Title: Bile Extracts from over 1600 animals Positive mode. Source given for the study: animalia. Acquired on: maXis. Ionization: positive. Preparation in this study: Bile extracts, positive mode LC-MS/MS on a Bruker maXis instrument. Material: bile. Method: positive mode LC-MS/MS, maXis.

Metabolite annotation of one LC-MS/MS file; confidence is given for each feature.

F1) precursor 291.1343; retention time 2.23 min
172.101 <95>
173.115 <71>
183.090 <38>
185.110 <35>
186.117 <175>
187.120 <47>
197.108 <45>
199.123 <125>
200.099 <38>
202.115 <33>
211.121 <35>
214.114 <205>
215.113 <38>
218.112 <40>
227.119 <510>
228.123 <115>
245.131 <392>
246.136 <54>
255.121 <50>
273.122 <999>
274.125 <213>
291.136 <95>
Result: Ion C15H19N2O4+, likely [M+H]+ of C15H18N2O4; structure open. Confidence 0.91.
Peaks: 197.108 = C13H13N2+ (C2H6O4 lost) | 199.123 = C13H15N2+ (C2H4O4 lost) | 227.119 = C14H15N2O+ (CH2O2 + H2O lost) | 273.122 = C15H17N2O3+ (H2O lost) | 291.136 = C15H19N2O4+ precursor

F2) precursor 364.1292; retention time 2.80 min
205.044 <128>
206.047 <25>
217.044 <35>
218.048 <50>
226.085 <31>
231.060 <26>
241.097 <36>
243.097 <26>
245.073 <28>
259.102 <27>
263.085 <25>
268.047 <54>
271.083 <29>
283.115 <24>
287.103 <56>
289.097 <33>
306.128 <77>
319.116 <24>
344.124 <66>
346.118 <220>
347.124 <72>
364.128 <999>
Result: Ion C17H19FN3O5+, likely [M+H]+ of C17H18FN3O5; structure open. Confidence 0.92.
Peaks: 243.097 = C10H15N2O5+ | 245.073 = C13H10FN2O2+ | 289.097 = C15H14FN2O3+ (C2H5NO2 lost) | 344.124 = C17H18N3O5+ (HF lost) | 346.118 = C17H17FN3O4+ (H2O lost) | 364.128 = C17H19FN3O5+ precursor

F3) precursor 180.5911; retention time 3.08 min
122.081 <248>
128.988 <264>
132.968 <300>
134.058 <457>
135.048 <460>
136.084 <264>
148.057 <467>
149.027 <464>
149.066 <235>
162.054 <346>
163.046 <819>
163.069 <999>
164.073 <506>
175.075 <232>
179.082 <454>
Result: Unassigned.

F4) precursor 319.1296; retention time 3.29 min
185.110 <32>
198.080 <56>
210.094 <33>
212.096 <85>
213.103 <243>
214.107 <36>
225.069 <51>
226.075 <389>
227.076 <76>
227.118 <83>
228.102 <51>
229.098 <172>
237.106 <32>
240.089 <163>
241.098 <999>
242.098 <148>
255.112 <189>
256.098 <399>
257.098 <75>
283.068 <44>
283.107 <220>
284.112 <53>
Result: Ion C16H19N2O5+, likely [M+H]+ of C16H18N2O5; structure open. Confidence 0.94.
Peaks: 213.103 = C13H13N2O+ | 227.118 = C14H15N2O+ (C2H4O4 lost) | 228.102 = C14H14NO2+ (C2H5NO3 lost) | 229.098 = C13H13N2O2+ (C3H6O3 lost) | 241.098 = C14H13N2O2+ (C2H6O3 lost) | 255.112 = C15H15N2O2+ (CH2O2 + H2O lost) | 256.098 = C15H14NO3+ (CH5NO2 lost) | 283.107 = C16H15N2O3+ (2 H2O lost)
Possible structures for C16H18N2O5 [M+H]+ (probability): C=CC1=C(C)C(O)(C=C2NC(=O)C(CCC(=O)O)=C2C)NC1=O, p=0.10 | C=CC1=C(C)C(=O)NC1(O)C=C1NC(=O)C(CCC(=O)O)=C1C, p=0.08 | C=CC1=C(C)C(=O)NC1=CC1(O)NC(=O)C(CCC(=O)O)=C1C, p=0.05 | something else, p=0.77

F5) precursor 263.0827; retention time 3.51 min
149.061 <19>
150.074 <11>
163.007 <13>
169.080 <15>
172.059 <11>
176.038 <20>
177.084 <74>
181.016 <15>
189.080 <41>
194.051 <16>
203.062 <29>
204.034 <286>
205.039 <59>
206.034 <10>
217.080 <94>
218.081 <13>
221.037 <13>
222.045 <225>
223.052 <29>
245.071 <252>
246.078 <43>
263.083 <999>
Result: Ion C13H12FN2O3+, likely [M+H]+ of C13H11FN2O3; structure open. Confidence 0.97.
Peaks: 203.062 = C11H8FN2O+ (C2H4O2 lost) | 221.037 = C10H6FN2O3+ (C3H6 lost) | 223.052 = C10H8FN2O3+ (C3H4 lost) | 245.071 = C13H10FN2O2+ (H2O lost) | 263.083 = C13H12FN2O3+ precursor
Possible structures for C13H11FN2O3 [M+H]+ (probability): Nc1cc2c(cc1F)c(=O)c(C(=O)O)cn2C1CC1, p=0.38 | something else, p=0.62

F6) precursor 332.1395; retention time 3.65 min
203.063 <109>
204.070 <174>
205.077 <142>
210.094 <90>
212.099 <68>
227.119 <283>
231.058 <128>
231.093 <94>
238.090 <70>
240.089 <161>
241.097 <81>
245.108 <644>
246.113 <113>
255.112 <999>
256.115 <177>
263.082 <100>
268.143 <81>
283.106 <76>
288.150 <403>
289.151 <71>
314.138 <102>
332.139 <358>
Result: Ion C17H19FN3O3+, likely [M+H]+ of C17H18FN3O3; structure open. Confidence 1.00.
Peaks: 203.063 = C11H8FN2O+ | 210.094 = C11H13FNO2+ | 231.058 = C12H8FN2O2+ | 263.082 = C13H12FN2O3+ (C4H7N lost) | 283.106 = C16H15N2O3+ (CH4FN lost) | 288.150 = C16H19FN3O+ (CO2 lost) | 332.139 = C17H19FN3O3+ precursor

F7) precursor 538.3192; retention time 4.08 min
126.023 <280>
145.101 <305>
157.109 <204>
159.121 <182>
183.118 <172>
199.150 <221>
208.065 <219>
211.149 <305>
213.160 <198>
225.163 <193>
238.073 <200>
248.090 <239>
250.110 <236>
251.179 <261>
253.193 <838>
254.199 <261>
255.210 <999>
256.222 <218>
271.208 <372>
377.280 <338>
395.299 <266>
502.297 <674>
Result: Ion formula C29H48NO6S+; adduct and structure open. Confidence 0.94.
Peaks: 126.023 = C2H8NO3S+ | 145.101 = C11H13+ | 159.121 = C9H19S+ | 183.118 = C14H15+ | 199.150 = C12H23S+ | 208.065 = C7H14NO4S+ | 211.149 = C16H19+ | 225.163 = C17H21+ | 248.090 = C13H14NO4+ | 250.110 = C10H20NO4S+ | 251.179 = C19H23+ | 253.193 = C19H25+ | 255.210 = C19H27+ | 377.280 = C27H37O+ | 395.299 = C24H43O2S+ | 502.297 = C29H44NO4S+ (2 H2O lost)

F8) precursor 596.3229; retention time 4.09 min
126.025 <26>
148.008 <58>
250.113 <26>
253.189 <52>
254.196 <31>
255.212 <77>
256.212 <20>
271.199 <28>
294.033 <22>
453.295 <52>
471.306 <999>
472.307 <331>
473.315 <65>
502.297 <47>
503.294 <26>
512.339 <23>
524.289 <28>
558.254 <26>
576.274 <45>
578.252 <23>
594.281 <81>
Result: Ion C29H51NNaO8S+, likely [M+Na]+ of C29H51NO8S; structure open. Likely class: Steroids and steroid derivatives. Confidence 0.96.
Possible structures for C29H51NO8S [M+Na]+ (probability): CC(CCC(O)C(C)C1C(O)CC2C3C(O)CC4CC(O)CCC4(C)C3CCC21C)C(=O)NCCS(=O)(=O)O (in silico), p=0.07 | CC(CCC(O)C(C)C1CCC2C3C(O)CC4CC(O)CCC4(C)C3CC(O)C12C)C(=O)NCCS(=O)(=O)O (in silico), p=0.04 | CC(CCCC(C)C1CC(O)C2C3CC(O)C4(O)CC(O)CCC4(C)C3CCC12C)C(=O)NCCS(=O)(=O)O, p=0.04 | something else, p=0.85

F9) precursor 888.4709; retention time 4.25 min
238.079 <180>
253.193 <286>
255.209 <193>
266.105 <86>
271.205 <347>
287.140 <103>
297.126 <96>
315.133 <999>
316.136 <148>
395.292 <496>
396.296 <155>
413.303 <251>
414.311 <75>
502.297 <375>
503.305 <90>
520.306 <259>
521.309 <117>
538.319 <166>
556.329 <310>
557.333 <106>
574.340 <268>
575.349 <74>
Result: No confident match or formula.

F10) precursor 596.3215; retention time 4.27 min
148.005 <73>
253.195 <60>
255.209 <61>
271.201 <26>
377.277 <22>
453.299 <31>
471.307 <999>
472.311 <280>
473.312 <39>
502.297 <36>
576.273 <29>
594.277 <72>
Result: Ion C29H51NNaO8S+, likely [M+Na]+ of C29H51NO8S; structure open. Likely class: Steroids and steroid derivatives. Confidence 0.97.
Possible structures for C29H51NO8S [M+Na]+ (probability): CC(CCC(O)C(C)C1C(O)CC2C3C(O)CC4CC(O)CCC4(C)C3CCC21C)C(=O)NCCS(=O)(=O)O (in silico), p=0.07 | CC(CCC(O)C(C)C1CCC2C3C(O)CC4CC(O)CCC4(C)C3CC(O)C12C)C(=O)NCCS(=O)(=O)O (in silico), p=0.04 | CC(CCCC(C)C1CC(O)C2C3CC(O)C4(O)CC(O)CCC4(C)C3CCC12C)C(=O)NCCS(=O)(=O)O, p=0.04 | something else, p=0.85

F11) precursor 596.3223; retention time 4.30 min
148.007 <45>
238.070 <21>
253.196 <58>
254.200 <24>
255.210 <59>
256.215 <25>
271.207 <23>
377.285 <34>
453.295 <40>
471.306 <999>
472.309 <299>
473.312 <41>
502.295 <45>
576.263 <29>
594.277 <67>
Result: Ion C29H51NNaO8S+, likely [M+Na]+ of C29H51NO8S; structure open. Confidence 0.97.
Peaks: 148.007 = C4H6NO3S+ | 471.306 = C27H44NaO5+
Possible structures for C29H51NO8S [M+Na]+ (probability): CC(CCC(O)C(C)C1C(O)CC2C3C(O)CC4CC(O)CCC4(C)C3CCC21C)C(=O)NCCS(=O)(=O)O (in silico), p=0.07 | CC(CCC(O)C(C)C1CCC2C3C(O)CC4CC(O)CCC4(C)C3CC(O)C12C)C(=O)NCCS(=O)(=O)O (in silico), p=0.04 | CC(CCCC(C)C1CC(O)C2C3CC(O)C4(O)CC(O)CCC4(C)C3CCC12C)C(=O)NCCS(=O)(=O)O, p=0.04 | something else, p=0.85

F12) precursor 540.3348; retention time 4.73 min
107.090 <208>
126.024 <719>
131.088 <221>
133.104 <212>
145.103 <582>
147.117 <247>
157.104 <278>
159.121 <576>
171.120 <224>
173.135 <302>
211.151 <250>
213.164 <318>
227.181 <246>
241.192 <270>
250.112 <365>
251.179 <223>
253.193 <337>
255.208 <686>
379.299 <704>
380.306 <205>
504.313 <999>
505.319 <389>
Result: Ion formula C29H50NO6S+; adduct and structure open. Likely class: Steroids and steroid derivatives. Confidence 0.99.
Peaks: 131.088 = C7H15S+ | 133.104 = C7H17S+ | 145.103 = C8H17S+ | 147.117 = C11H15+ | 157.104 = C9H17S+ | 159.121 = C9H19S+ | 171.120 = C10H19S+ | 173.135 = C10H21S+ | 211.151 = C13H23S+ | 213.164 = C16H21+ | 250.112 = C10H20NO4S+ | 251.179 = C19H23+ | 253.193 = C19H25+ | 255.208 = C19H27+ | 504.313 = C29H46NO4S+ (2 H2O lost)
Possible structures for C29H51NO7S [M+H-H2O]+ (probability): CC(CCCC(C)C1CCC2C3C(O)CC4CC(O)CCC4(C)C3CC(O)C12C)C(=O)NCCS(=O)(=O)O, p=0.26 | something else, p=0.74

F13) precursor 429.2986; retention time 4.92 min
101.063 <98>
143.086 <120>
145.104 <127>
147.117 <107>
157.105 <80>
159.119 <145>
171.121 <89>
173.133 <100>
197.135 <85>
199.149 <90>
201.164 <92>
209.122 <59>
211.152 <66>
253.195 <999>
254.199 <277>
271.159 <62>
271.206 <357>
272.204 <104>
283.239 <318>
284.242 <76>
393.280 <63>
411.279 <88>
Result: Ion formula C27H41O4+; adduct and structure open. Confidence 1.00.
Peaks: 143.086 = C11H11+ | 147.117 = C11H15+ | 173.133 = C13H17+ | 199.149 = C15H19+ | 201.164 = C15H21+ | 253.195 = C19H25+ | 271.206 = C19H27O+ | 283.239 = C21H31+ | 393.280 = C27H37O2+ (2 H2O lost)

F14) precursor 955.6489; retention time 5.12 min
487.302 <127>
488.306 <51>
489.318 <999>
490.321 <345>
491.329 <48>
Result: Ion formula C54H92NaO12+; adduct and structure open. Likely class: Steroids and steroid derivatives. Confidence 1.00.

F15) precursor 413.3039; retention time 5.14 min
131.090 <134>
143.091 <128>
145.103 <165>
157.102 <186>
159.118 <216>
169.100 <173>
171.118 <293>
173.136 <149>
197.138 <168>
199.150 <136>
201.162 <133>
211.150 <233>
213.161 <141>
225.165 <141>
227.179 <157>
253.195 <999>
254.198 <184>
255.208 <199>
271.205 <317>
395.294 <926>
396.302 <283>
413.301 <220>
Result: Ion formula C27H41O3+; adduct and structure open. Confidence 1.00.
Peaks: 157.102 = C12H13+ | 159.118 = C12H15+ | 169.100 = C13H13+ | 201.162 = C15H21+ | 211.150 = C16H19+ | 225.165 = C17H21+ | 227.179 = C17H23+ | 253.195 = C19H25+ | 255.208 = C19H27+ | 271.205 = C19H27O+ | 395.294 = C27H39O2+ (H2O lost) | 413.301 = C27H41O3+ precursor

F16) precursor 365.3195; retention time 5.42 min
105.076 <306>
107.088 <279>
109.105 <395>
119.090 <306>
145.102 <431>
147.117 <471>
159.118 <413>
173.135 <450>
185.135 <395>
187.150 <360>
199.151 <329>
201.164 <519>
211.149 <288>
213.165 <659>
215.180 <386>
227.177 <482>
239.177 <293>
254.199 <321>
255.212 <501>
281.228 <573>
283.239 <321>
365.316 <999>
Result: Ion formula C27H41+; adduct and structure open. Another ion of the same compound would help confirm this. Confidence 0.94.
Peaks: 145.102 = C11H13+ | 147.117 = C11H15+ | 159.118 = C12H15+ | 201.164 = C15H21+ | 211.149 = C16H19+ | 213.165 = C16H21+ | 215.180 = C16H23+ | 227.177 = C17H23+ | 239.177 = C18H23+ | 255.212 = C19H27+ | 281.228 = C21H29+ (C6H12 lost) | 283.239 = C21H31+ (C6H10 lost) | 365.316 = C27H41+ precursor

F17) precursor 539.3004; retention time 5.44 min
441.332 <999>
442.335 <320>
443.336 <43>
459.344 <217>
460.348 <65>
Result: Ion C27H48NaO7S+, likely [M+Na]+ of C27H48O7S; structure open. Likely class: Steroids and steroid derivatives. Confidence 0.99.
Peaks: 441.332 = C27H46NaO3+ (H2O4S lost) | 459.344 = C27H48NaO4+ (SO3 lost)

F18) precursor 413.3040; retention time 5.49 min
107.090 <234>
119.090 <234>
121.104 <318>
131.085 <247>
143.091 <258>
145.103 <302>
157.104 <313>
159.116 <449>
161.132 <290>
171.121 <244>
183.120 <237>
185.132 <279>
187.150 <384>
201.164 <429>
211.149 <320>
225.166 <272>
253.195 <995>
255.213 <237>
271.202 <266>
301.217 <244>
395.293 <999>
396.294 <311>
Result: Ion formula C27H41O3+; adduct and structure open. Likely class: Steroids and steroid derivatives. Confidence 1.00.
Peaks: 131.085 = C10H11+ | 159.116 = C12H15+ | 161.132 = C12H17+ | 185.132 = C14H17+ | 201.164 = C15H21+ | 211.149 = C16H19+ | 225.166 = C17H21+ | 253.195 = C19H25+ | 301.217 = C20H29O2+ | 395.293 = C27H39O2+ (H2O lost)

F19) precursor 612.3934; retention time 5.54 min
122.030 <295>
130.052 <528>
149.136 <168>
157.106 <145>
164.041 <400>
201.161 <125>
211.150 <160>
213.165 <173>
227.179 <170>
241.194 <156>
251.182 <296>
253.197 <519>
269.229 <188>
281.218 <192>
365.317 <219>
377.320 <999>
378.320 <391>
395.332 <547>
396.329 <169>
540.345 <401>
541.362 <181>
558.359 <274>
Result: Not annotated.

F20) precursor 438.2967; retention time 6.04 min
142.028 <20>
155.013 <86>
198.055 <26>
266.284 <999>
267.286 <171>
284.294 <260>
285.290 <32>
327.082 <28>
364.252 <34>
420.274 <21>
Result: [M+H]+ of C21H44NO6P. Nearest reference: LPE O-16:1; the fit is partial.
Peaks: 266.284 = C18H36N+ | 284.294 = C18H38NO+
